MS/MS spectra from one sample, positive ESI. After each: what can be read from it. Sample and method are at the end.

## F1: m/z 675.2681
224.0851 : 1.1 / 262.9857 : 1.1 / 469.1537 : 2.1 / 483.1687 : 1.2 / 497.1824 : 20.8 / 511.1989 : 3.7 / 556.1919 : 2.0 C28H29ClF2N5O3+ / 557.2033 : 1.8 / 573.7998 : 1.3 / 616.2177 : 2.0 / 643.2393 : 11.4 C32H35ClF3N6O3+ (CH4O lost) / 644.2470 : 16.2 C32H36ClF3N6O3+• / 657.2554 : 16.4 C33H37ClF3N6O3+ (H2O lost) / 675.2673 : 100.0 C33H39ClF3N6O4+ (precursor)
Call: Ion C33H39ClF3N6O4+; neutral C33H38ClF3N6O4, RDBE 16; structure open. RT 4.7 min.

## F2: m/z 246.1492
94.0652 : 33.4 C6H8N+ / 111.0441 : 100.0 C6H7O2+ / 146.0601 : 20.1 C9H8NO+ / 158.0963 : 8.7 C11H12N+ (C4H8O2 lost) / 186.0914 : 21.3 C12H12NO+ (C3H8O lost) / 204.1022 : 23.5 C12H14NO2+ (C3H6 lost) / 246.1492 : 19.4 C15H20NO2+ (precursor)
Call: Likely formula C15H19NO2 ([M+H]+, ion C15H20NO2+). Estimated probability 0.82. RT 4.8 min.

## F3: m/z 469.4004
109.1012 : 4.7 C8H13+ / 119.0850 : 2.8 / 136.1122 : 38.4 C9H14N+ / 137.0964 : 3.8 / 150.0915 : 10.3 C9H12NO+ / 155.1067 : 11.6 C9H15O2+ / 164.1064 : 20.1 C10H14NO+ / 168.1025 : 16.5 C9H14NO2+ / 182.1179 : 44.7 C10H16NO2+ / 192.1017 : 4.5 C11H14NO2+ / 200.1284 : 11.3 C10H18NO3+ / 210.1125 : 72.8 C11H16NO3+ / 228.1233 : 100.0 C11H18NO4+ / 240.7778 : 2.3
Call: C27H53N2O4+ fits the precursor and fragments; [M+H]+ of C27H52N2O4. Structure not assigned. RT 5.9 min.

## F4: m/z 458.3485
85.1017 : 9.4 C6H13+ / 89.0598 : 68.0 / 91.0548 : 5.9 C7H7+ / 93.0700 : 9.9 C7H9+ / 121.0649 : 83.4 C8H9O+ / 133.0861 : 57.4 / 149.0966 : 6.8 C10H13O+ / 165.0911 : 49.2 C10H13O2+ / 177.1126 : 19.5 / 209.1177 : 26.5 C12H17O3+ / 247.2061 : 17.5 C17H27O+ / 291.2322 : 23.0 / 315.1806 : 100.0 C16H27O6+ / 441.3219 : 19.5 C25H45O6+ (NH3 lost)
Call: Ion formula C25H48NO6+; adduct and structure open. Likely class: Benzene and substituted derivatives. Estimated probability 1.00. RT 5.4 min.

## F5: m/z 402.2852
107.0857 : 14.0 C8H11+ / 121.1010 : 11.3 C9H13+ / 149.0962 : 18.6 C10H13O+ / 167.1069 : 47.2 C10H15O2+ / 177.0915 : 6.7 C11H13O2+ / 195.1017 : 22.0 C11H15O3+ / 213.1124 : 100.0 C11H17O4+ / 223.0967 : 5.0 / 283.2631 : 65.0 C18H35O2+
Call: Tentative composition C21H40NO6+. Estimated probability 0.66. RT 5.4 min.

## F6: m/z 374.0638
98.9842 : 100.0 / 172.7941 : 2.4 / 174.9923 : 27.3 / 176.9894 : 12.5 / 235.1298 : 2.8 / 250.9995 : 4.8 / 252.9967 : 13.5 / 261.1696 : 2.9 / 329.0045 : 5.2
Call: Unknown. RT 4.6 min.

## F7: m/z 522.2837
81.0700 : 11.4 C6H9+ / 83.0856 : 3.4 / 88.0394 : 2.3 / 95.0854 : 19.2 C7H11+ / 97.1010 : 2.2 / 109.1014 : 4.4 C8H13+ / 120.0655 : 2.4 / 133.1013 : 3.5 / 275.1479 : 2.0 / 337.2737 : 100.0 C21H37O3+ / 360.3121 : 3.6
Call: Ion formula C24H45NO9P+; adduct and structure open. Estimated probability 1.00. RT 4.9 min.

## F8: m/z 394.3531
85.1014 : 18.4 C6H13+ / 89.0598 : 100.0 / 99.1170 : 2.1 / 107.0701 : 7.8 C4H11O3+ / 133.0860 : 51.5 / 151.0966 : 9.1 C6H15O4+ / 177.1124 : 9.6 / 195.1228 : 82.3 C8H19O5+ / 312.2886 : 4.9 / 377.3263 : 19.5 C21H45O5+ (NH3 lost)
Call: Likely formula C21H44O5 ([M+NH4]+, ion C21H48NO5+). Estimated probability 0.96. RT 5.5 min.
Candidates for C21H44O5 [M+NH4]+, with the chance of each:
- 0.13 2-[2-[2-(2-tridecoxyethoxy)ethoxy]ethoxy]ethanol, CCCCCCCCCCCCCOCCOCCOCCOCCO
- 0.06 2-[2-[2-(2-tridecan-7-yloxyethoxy)ethoxy]ethoxy]ethanol, CCCCCCC(CCCCCC)OCCOCCOCCOCCO
- 0.04 CCCCCCCCCCCC(C)OCCOCCOCCOCCO (in silico)
- 0.77 other

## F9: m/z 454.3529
83.0856 : 2.0 / 89.0598 : 2.6 / 109.1011 : 2.7 / 125.1324 : 6.2 C9H17+ / 133.0861 : 5.9 / 135.1169 : 24.3 C10H15+ / 149.1328 : 4.1 C11H17+ / 163.1483 : 5.4 C12H19+ / 177.1639 : 35.1 C13H21+ / 189.1638 : 12.4 C14H21+ / 203.1797 : 2.8 / 259.2421 : 100.0 C19H31+ / 331.2633 : 6.5
Call: Ion formula C26H48NO5+; adduct and structure open. Likely class: Prenol lipids. Estimated probability 0.96. RT 5.7 min.

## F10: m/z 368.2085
79.0545 : 4.5 C6H7+ / 91.0544 : 29.3 C7H7+ / 105.0703 : 5.2 C8H9+ / 117.0701 : 25.4 C9H9+ / 125.0965 : 11.2 C8H13O+ / 129.0699 : 100.0 C10H9+ / 131.0857 : 4.6 C10H11+ / 143.0857 : 25.6 C11H11+ / 171.1172 : 93.5 C13H15+ / 203.1283 : 12.6 C10H19O4+ / 231.1375 : 16.0 C15H19O2+ / 273.1851 : 8.8 C18H25O2+ (CH5NO4 lost) / 291.1590 : 23.2 C17H23O4+ (C2H7NO2 lost) / 305.2109 : 8.5
Call: Likely formula C19H26O6 ([M+NH4]+, ion C19H30NO6+). Estimated probability 0.94. RT 4.9 min.

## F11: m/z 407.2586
83.0857 : 13.3 C6H11+ / 95.0493 : 25.2 C6H7O+ / 95.0856 : 16.7 C7H11+ / 97.0651 : 18.6 C6H9O+ / 105.0701 : 17.6 C8H9+ / 107.0858 : 11.7 C8H11+ / 113.0000 : 16.2 / 113.0960 : 12.2 C7H13O+ / 119.0857 : 12.2 C9H11+ / 133.0649 : 100.0 C9H9O+ / 145.1015 : 12.7 C11H13+ / 157.1016 : 16.5 C12H13+ / 169.0264 : 27.8 / 298.1932 : 14.3 C20H26O2+•
Call: Ion formula C27H35O3+; adduct and structure open. Estimated probability 0.99. RT 5.2 min.

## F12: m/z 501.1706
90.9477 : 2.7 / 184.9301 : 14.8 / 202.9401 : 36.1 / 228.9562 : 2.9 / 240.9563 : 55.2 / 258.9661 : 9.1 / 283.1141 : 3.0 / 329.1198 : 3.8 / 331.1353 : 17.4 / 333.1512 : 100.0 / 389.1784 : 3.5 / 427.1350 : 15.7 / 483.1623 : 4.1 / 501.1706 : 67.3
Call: No annotation. RT 5.0 min.

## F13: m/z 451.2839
81.0702 : 10.3 C6H9+ / 83.0858 : 12.9 C6H11+ / 93.0700 : 5.5 C7H9+ / 95.0857 : 11.0 C7H11+ / 97.1013 : 9.3 C7H13+ / 107.0855 : 4.7 C8H11+ / 109.1014 : 6.0 C8H13+ / 112.9999 : 54.7 CH6O4P+ / 121.1010 : 10.2 C9H13+ / 131.0857 : 6.5 / 135.1169 : 9.3 C10H15+ / 169.0262 : 100.0 C4H10O5P+ / 265.2530 : 4.6 C18H33O+ / 339.2896 : 89.0 C21H39O3+
Call: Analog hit: LPA 18:1 | [M+H]+ | delta +14.0157 | +CH2. Formula C22H43O7P, [M+H]+. Likely change: one more CH2 (methylated form or homolog). The scaffold is a hypothesis. RT 5.4 min.

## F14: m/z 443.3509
81.0702 : 15.9 C6H9+ / 83.0857 : 70.6 C6H11+ / 95.0857 : 18.3 C7H11+ / 97.1012 : 19.4 C7H13+ / 107.0858 : 15.1 C8H11+ / 109.1013 : 9.1 C8H13+ / 119.0859 : 14.7 C9H11+ / 135.0809 : 14.6 C9H11O+ / 161.0973 : 13.1 / 317.2476 : 14.7 C21H33O2+ / 383.3305 : 16.3 C27H43O+ (C2H4O2 lost) / 407.3289 : 15.0 / 425.3416 : 61.0 C29H45O2+ (H2O lost) / 443.3521 : 100.0 C29H47O3+ (precursor)
Call: Ion formula C29H47O3+; adduct and structure open. Estimated probability 0.99. RT 5.6 min.
Candidates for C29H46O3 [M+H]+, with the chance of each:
- 0.10 7-dehydroporiferasterol peroxide, CCC(C=CC(C)C1CCC2C1(C)CCC1C23C=CC2(CC(O)CCC12C)OO3)C(C)C
- 0.90 other

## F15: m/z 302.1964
84.0446 : 24.1 C4H6NO+ / 100.0394 : 11.0 C4H6NO2+ / 102.0550 : 16.9 C4H8NO2+ / 126.0553 : 8.7 C6H8NO2+ / 154.0496 : 13.9 C7H8NO3+ / 156.1022 : 9.8 C8H14NO2+ / 158.1178 : 100.0 C8H16NO2+ / 172.0606 : 2.1 / 228.1235 : 65.9 C11H18NO4+ (C4H10O lost) / 274.2015 : 14.5 C14H28NO4+ (CO lost)
Call: Likely formula C15H27NO5 ([M+H]+, ion C15H28NO5+). Estimated probability 0.88. RT 4.7 min.

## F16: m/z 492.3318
83.0862 : 2.2 / 87.0442 : 18.4 C4H7O2+ / 109.1012 : 2.7 / 121.1012 : 2.5 / 131.0857 : 3.7 / 132.8553 : 2.5 / 173.1327 : 100.0 C13H17+ / 185.1326 : 5.3 C14H17+ / 251.0473 : 3.2 / 255.2117 : 24.2 C19H27+ / 307.1085 : 9.0 / 327.2324 : 38.2 C22H31O2+ / 359.8839 : 2.5 / 363.1709 : 17.3
Call: Likely formula C28H42O6 ([M+NH4]+, ion C28H46NO6+). Likely class: Prenol lipids. Estimated probability 0.99. RT 5.6 min.
Candidates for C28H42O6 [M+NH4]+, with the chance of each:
- 0.23 CC(=O)OCCOCCOCCOC(=O)C1(C)CCCC2(C)c3ccc(C(C)C)cc3CCC12 (in silico)
- 0.77 other

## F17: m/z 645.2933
138.0917 : 19.8 C8H12NO+ / 166.0864 : 49.4 C9H12NO2+ / 204.0660 : 28.5 C11H10NO3+ / 285.1235 : 41.0 C16H17N2O3+ / 297.1221 : 37.8 / 309.1231 : 21.8 C18H17N2O3+ / 325.1189 : 40.1 C18H17N2O4+ / 337.1186 : 100.0 C19H17N2O4+ / 448.1872 : 31.0 C25H26N3O5+ / 449.1942 : 44.7 C25H27N3O5+• / 450.2052 : 28.8 / 460.1877 : 26.0 C26H26N3O5+ / 490.1985 : 57.8 C27H28N3O6+ / 613.2669 : 44.4 C34H37N4O7+ (CH4O lost)
Call: Likely formula C35H40N4O8 ([M+H]+, ion C35H41N4O8+). Likely class: Tetrapyrroles and derivatives. Estimated probability 0.95. RT 3.7 min.
Candidates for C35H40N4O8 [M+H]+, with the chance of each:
- 0.48 C=CC1=C(C)C(Cc2[nH]c(C3c4[nH]c(Cc5[nH]c(C=O)c(C)c5CCO)c(C)c4C(=O)C3C(=O)OC)c(CCC(=O)O)c2C)NC1=O
- 0.52 other

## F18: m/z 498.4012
101.0960 : 6.3 C6H13O+ / 104.1071 : 4.8 / 115.1119 : 49.2 C7H15O+ / 117.0909 : 36.5 C6H13O2+ / 124.9686 : 2.9 / 173.1538 : 100.0 C10H21O2+ / 175.1340 : 5.1 C9H19O3+ / 179.8579 : 3.5 / 184.0735 : 11.8 C9H12O4+• / 186.7858 : 2.9 / 233.1762 : 3.9 / 281.7651 : 3.4 / 347.8055 : 3.3 / 412.7752 : 3.2
Call: Likely formula C25H52O8 ([M+NH4]+, ion C25H56NO8+). Likely class: Organooxygen compounds. Estimated probability 0.97. RT 5.2 min.
Candidates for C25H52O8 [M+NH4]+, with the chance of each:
- 0.30 CCCCOCC(C)OCC(C)OCC(C)OCC(C)OCC(C)OCC(C)OCC(C)O
- 0.08 CC(C)COC(C)COC(C)COC(C)COC(C)COC(C)COC(C)COC(C)CO
- 0.06 CCC(C)OCC(C)OCC(C)OCC(C)OCC(C)OCC(C)OCC(C)OCC(C)O
- 0.06 CCCCOC(C)COC(C)COC(C)COC(C)COC(C)COC(C)COC(C)CO
- 0.50 other

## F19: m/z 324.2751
101.0961 : 3.7 / 115.1120 : 75.9 C7H15O+ / 117.0912 : 46.3 C6H13O2+ / 120.1142 : 2.8 / 144.8607 : 3.0 / 173.1538 : 100.0 C10H21O2+ / 175.1326 : 5.9 C9H19O3+ / 184.8637 : 3.3 / 245.0136 : 3.0 / 307.2478 : 57.4 C16H35O5+ (NH3 lost)
Call: Likely formula C16H34O5 ([M+NH4]+, ion C16H38NO5+). Likely class: Organooxygen compounds. Estimated probability 0.99. RT 4.4 min.
Candidates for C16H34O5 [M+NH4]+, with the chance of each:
- 0.45 CCCCOCC(C)OCC(C)OCC(C)OCC(C)O
- 0.16 3-[3-[3-(3-butoxypropoxy)propoxy]propoxy]propan-1-ol, CCCCOCCCOCCCOCCCOCCCO
- 0.04 2-[2-[2-(2-butoxypropoxy)propoxy]propoxy]propan-1-ol, CCCCOC(C)COC(C)COC(C)COC(C)CO
- 0.35 other

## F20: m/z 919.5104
81.0702 : 4.2 C6H9+ / 134.9819 : 31.7 CH5NaO4P+ / 219.1717 : 3.8 / 236.9396 : 3.6 / 267.1430 : 3.9 / 337.2735 : 13.8 C21H37O3+ / 341.8311 : 4.8 / 397.8252 : 4.0 / 439.2185 : 4.0 / 471.2480 : 100.0 C22H41NaO7P+ / 722.1359 : 4.2
Call: Ion formula C44H82NaO14P2+; adduct and structure open. Estimated probability 0.91. RT 5.2 min.

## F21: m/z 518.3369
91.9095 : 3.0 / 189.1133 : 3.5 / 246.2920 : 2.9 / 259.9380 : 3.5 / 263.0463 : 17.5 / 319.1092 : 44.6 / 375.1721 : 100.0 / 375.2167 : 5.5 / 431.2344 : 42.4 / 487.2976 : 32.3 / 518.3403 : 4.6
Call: No annotation. RT 5.8 min.

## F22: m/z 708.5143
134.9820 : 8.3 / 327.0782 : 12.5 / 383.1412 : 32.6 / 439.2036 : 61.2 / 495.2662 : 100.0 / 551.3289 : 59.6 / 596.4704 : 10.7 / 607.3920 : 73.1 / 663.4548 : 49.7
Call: No annotation. RT 7.6 min.

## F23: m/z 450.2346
83.0493 : 2.1 / 91.0544 : 12.0 C7H7+ / 105.0700 : 89.1 C8H9+ / 119.0857 : 100.0 C9H11+ / 133.1012 : 17.5 C10H13+ / 143.0000 : 2.1 / 147.0806 : 76.9 C10H11O+ / 165.0914 : 3.5 / 193.1226 : 73.9 C12H17O2+ / 211.1333 : 2.7 / 253.1446 : 2.7 / 285.1349 : 2.5 / 373.1887 : 3.5 / 374.6544 : 2.1
Call: Likely formula C20H32O10 ([M+NH4]+, ion C20H36NO10+). Likely class: Carboxylic acids and derivatives. Estimated probability 0.96. RT 4.3 min.
Candidates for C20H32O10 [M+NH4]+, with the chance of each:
- 0.08 5,6,7,8-tetraacetyloxydodecanoic acid, CCCCC(OC(C)=O)C(OC(C)=O)C(OC(C)=O)C(CCCC(=O)O)OC(C)=O
- 0.04 CC(=O)OCCC(CC(CC(CC(C)OC(C)=O)OC(C)=O)OC(C)=O)OC(C)=O (in silico)
- 0.88 other

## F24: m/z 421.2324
146.9819 : 29.1 C2H5NaO4P+ / 203.0435 : 6.6 / 221.0553 : 11.1 C6H15NaO5P+ / 267.0055 : 1.0 / 321.1444 : 29.8 C12H27NaO6P+ / 421.2329 : 100.0 C18H39NaO7P+ (precursor)
Call: Likely formula C18H39O7P ([M+Na]+, ion C18H39NaO7P+). Likely class: Organic phosphoric acids and derivatives. Estimated probability 1.00. RT 5.3 min.
Candidates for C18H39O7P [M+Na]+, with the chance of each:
- 0.17 Tri(butoxyethyl)phosphate, CCCCOCCOP(=O)(OCCOCCCC)OCCOCCCC
- 0.83 other

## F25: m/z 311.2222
81.0701 : 22.4 C6H9+ / 93.0701 : 17.8 C7H9+ / 95.0857 : 28.9 C7H11+ / 97.0650 : 25.6 C6H9O+ / 99.0808 : 29.1 C6H11O+ / 107.0856 : 22.2 C8H11+ / 109.1013 : 28.9 C8H13+ / 121.1013 : 17.2 C9H13+ / 125.0962 : 28.0 C8H13O+ / 139.1120 : 30.5 C9H15O+ / 151.1120 : 25.5 C10H15O+ / 155.1071 : 19.6 C9H15O2+ / 275.2010 : 46.6 C18H27O2+ (2 H2O lost) / 293.2111 : 100.0 C18H29O3+ (H2O lost)
Call: Ion formula C18H31O4+; adduct and structure open. Estimated probability 1.00. RT 4.0 min.

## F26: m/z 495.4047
85.1014 : 16.4 C6H13+ / 95.0857 : 12.6 C7H11+ / 97.1012 : 9.9 C7H13+ / 109.0651 : 7.6 C7H9O+ / 123.0804 : 10.4 C8H11O+ / 125.0602 : 9.5 C7H9O2+ / 127.0755 : 55.0 C7H11O2+ / 139.0755 : 100.0 C8H11O2+ / 177.0916 : 18.0 C11H13O2+ / 319.2996 : 14.1 C22H39O+ / 347.3316 : 23.6 C24H43O+ / 417.3730 : 17.4 C28H49O2+ (C2H6O3 lost) / 445.3683 : 40.4 C29H49O3+ (CH6O2 lost) / 477.3951 : 88.9 C30H53O4+ (H2O lost)
Call: Ion formula C30H55O5+; adduct and structure open. Estimated probability 0.99. RT 6.0 min.

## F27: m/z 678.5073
81.0700 : 10.9 C6H9+ / 83.0857 : 9.9 C6H11+ / 85.1014 : 5.0 C6H13+ / 95.0856 : 13.0 C7H11+ / 97.1015 : 3.8 / 109.1013 : 3.7 / 123.1166 : 2.6 / 137.1319 : 2.5 / 169.0260 : 11.8 C4H10O5P+ / 184.0727 : 17.6 C5H15NO4P+ / 313.2737 : 3.1 / 483.8699 : 2.7 / 549.4879 : 100.0 C35H65O4+ / 610.5194 : 2.4
Call: Ion formula C36H73NO8P+; adduct and structure open. Likely class: Glycerophospholipids. Estimated probability 1.00. RT 7.7 min.

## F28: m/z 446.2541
91.0543 : 3.0 / 107.0856 : 11.6 C8H11+ / 119.0856 : 100.0 C9H11+ / 129.0546 : 3.3 / 133.0648 : 2.1 / 135.0804 : 28.2 C9H11O+ / 147.0651 : 2.5 / 281.1386 : 2.4 / 415.2115 : 2.6
Call: Ion formula C25H36NO6+; adduct and structure open. Estimated probability 1.00. RT 4.8 min.

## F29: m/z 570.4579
83.0857 : 2.4 C6H11+ / 85.1014 : 20.2 C6H13+ / 87.0442 : 3.8 C4H7O2+ / 89.0599 : 100.0 C4H9O2+ / 97.1008 : 2.5 C7H13+ / 99.9564 : 2.3 / 117.0908 : 3.3 C6H13O2+ / 133.0860 : 51.9 C6H13O3+ / 177.1123 : 14.2 C8H17O4+ / 271.2641 : 4.0 C17H35O2+ / 299.8091 : 2.3 / 371.2285 : 7.6 C16H35O9+ / 408.3984 : 2.3 / 553.4287 : 9.7
Call: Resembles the [M+NH4]+ spectrum of Polidocanol (CCCCCCCCCCCCOCCOCCOCCOCCOCCOCCOCCOCCOCCO, m/z 600.4681); the precursor differs by -CH2O. Formula C29H60O9, [M+NH4]+. The formula is firmer than the structure. RT 5.6 min.

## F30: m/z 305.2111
81.0699 : 28.7 C6H9+ / 91.0543 : 45.8 C7H7+ / 97.1014 : 29.3 C7H13+ / 107.0855 : 29.6 C8H11+ / 117.0698 : 34.5 C9H9+ / 119.0855 : 45.1 C9H11+ / 125.0961 : 39.3 C8H13O+ / 131.0856 : 48.5 C10H11+ / 135.0804 : 37.0 C9H11O+ / 145.1013 : 48.2 C11H13+ / 147.0802 : 55.0 C10H11O+ / 217.1588 : 37.1 C15H21O+ (C4H8O2 lost) / 273.1852 : 100.0 C18H25O2+ (CH4O lost) / 305.2097 : 30.7 C19H29O3+ (precursor)
Call: Ion formula C19H29O3+; adduct and structure open. Estimated probability 1.00. RT 4.9 min.

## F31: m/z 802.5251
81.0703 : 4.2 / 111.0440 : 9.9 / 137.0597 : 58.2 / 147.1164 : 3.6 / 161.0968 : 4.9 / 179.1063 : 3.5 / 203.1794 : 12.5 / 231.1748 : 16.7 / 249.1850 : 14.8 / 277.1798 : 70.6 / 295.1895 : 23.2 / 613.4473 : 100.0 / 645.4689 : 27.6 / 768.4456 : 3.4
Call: No confident match or formula. RT 7.4 min.

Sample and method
Organism or sample type: Cucumis melo
Instrument: Q Exactive
Treatment: Pseudomonas 1606 and 3610 together
Material: stem 2
Data set: bacterized plants
